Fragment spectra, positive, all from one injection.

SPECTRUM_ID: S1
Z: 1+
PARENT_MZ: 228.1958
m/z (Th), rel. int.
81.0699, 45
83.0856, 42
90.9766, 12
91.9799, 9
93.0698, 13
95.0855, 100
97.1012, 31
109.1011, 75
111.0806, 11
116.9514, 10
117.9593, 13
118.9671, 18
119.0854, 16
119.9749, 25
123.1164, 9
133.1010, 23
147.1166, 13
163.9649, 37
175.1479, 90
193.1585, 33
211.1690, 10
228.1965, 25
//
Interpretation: Composition C13H26NO2+; not identified further. Estimated probability 1.00. It comes off at 4.3 min.
Assigned peaks: 228.1965 = C13H26NO2+ precursor; 211.1690 = C13H23O2+; 193.1585 = C13H21O+; 175.1479 = C13H19+; 147.1166 = C11H15+; 133.1010 = C10H13+; 123.1164 = C9H15+; 119.0854 = C9H11+; 111.0806 = C7H11O+; 109.1011 = C8H13+; 97.1012 = C7H13+; 95.0855 = C7H11+; 93.0698 = C7H9+; 83.0856 = C6H11+; 81.0699 = C6H9+

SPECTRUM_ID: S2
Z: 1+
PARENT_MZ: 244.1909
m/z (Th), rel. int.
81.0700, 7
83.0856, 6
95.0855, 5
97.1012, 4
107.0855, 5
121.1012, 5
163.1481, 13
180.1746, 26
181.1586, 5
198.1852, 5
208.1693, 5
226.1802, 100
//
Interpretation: C13H26NO3+; most likely C13H25NO3 as [M+H]+. No structure assigned. Estimated probability 0.99. It comes off at 3.6 min.
Assigned peaks: 226.1802 = C13H24NO2+; 208.1693 = C13H22NO+; 198.1852 = C12H24NO+; 181.1586 = C12H21O+; 180.1746 = C12H22N+; 163.1481 = C12H19+; 121.1012 = C9H13+; 107.0855 = C8H11+; 97.1012 = C7H13+; 95.0855 = C7H11+; 83.0856 = C6H11+; 81.0700 = C6H9+
Chance of each structure for C13H25NO3 [M+H]+: 13-amino-13-oxotridecanoic acid, NC(=O)CCCCCCCCCCCC(=O)O (in silico), p=0.21; something else, p=0.79

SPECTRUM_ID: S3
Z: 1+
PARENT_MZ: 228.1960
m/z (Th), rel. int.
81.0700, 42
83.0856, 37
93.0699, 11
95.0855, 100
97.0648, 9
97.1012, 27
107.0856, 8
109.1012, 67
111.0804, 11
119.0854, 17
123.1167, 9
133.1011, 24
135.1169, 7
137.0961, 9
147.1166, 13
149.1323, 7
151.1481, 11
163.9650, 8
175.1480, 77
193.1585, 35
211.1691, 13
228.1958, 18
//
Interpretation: Composition C13H26NO2+; not identified further. Likely class: Fatty Acyls. Estimated probability 1.00. It comes off at 3.9 min.
Assigned peaks: 228.1958 = C13H26NO2+ precursor; 211.1691 = C13H23O2+; 193.1585 = C13H21O+; 175.1480 = C13H19+; 151.1481 = C11H19+; 149.1323 = C11H17+; 147.1166 = C11H15+; 135.1169 = C10H15+; 133.1011 = C10H13+; 123.1167 = C9H15+; 119.0854 = C9H11+; 111.0804 = C7H11O+; 109.1012 = C8H13+; 107.0856 = C8H11+; 97.1012 = C7H13+; 97.0648 = C6H9O+; 95.0855 = C7H11+; 93.0699 = C7H9+; 83.0856 = C6H11+; 81.0700 = C6H9+

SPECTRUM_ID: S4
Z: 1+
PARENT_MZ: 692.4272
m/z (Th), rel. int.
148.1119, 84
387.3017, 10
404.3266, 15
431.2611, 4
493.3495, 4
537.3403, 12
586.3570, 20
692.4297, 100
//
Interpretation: No confident match or formula. It comes off at 4.4 min.

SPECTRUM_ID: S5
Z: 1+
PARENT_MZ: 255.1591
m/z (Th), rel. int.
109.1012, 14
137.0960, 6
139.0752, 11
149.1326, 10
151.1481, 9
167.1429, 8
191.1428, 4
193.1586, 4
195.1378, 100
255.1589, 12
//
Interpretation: Composition C14H23O4+; not identified further. Estimated probability 0.99. It comes off at 3.9 min.
Assigned peaks: 255.1589 = C14H23O4+ precursor; 195.1378 = C12H19O2+; 193.1586 = C13H21O+; 191.1428 = C13H19O+; 167.1429 = C11H19O+; 151.1481 = C11H19+; 149.1326 = C11H17+; 139.0752 = C8H11O2+; 137.0960 = C9H13O+; 109.1012 = C8H13+

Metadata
Organism or sample type: Tunicata
MS platform: Q Exactive
Preparation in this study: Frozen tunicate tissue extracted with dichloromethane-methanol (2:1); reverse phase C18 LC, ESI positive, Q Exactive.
Run details: material: tunicate tissue; method: C18 reverse phase, ESI positive, Q Exactive; extract: dichloromethane-methanol (2:1)
Title: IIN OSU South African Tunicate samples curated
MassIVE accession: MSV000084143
